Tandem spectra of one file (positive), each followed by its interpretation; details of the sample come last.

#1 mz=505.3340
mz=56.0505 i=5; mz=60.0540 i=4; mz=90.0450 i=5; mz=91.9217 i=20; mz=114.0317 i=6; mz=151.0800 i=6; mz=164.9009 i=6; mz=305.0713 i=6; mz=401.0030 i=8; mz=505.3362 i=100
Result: Unknown. Observed at 9.3 min.

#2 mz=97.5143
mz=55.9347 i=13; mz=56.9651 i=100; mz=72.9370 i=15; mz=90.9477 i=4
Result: No annotation. Observed at 9.4 min.

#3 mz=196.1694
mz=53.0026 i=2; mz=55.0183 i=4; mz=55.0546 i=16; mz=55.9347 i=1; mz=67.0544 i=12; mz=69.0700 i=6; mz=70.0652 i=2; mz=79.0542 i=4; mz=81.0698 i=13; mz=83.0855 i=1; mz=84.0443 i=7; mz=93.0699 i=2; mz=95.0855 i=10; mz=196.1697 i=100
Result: Likely formula C12H21NO ([M+H]+, ion C12H22NO+). Confidence 0.75. Observed at 9.4 min.
Structure candidates for C12H21NO [M+H]+, most likely first: 17% 5-[(E)-oct-1-enyl]pyrrolidin-2-one, CCCCCCC=CC1CCC(=O)N1; 83% none of these

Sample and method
Sample origin: Homo sapiens
Mass spectrometer: Q Exactive
Study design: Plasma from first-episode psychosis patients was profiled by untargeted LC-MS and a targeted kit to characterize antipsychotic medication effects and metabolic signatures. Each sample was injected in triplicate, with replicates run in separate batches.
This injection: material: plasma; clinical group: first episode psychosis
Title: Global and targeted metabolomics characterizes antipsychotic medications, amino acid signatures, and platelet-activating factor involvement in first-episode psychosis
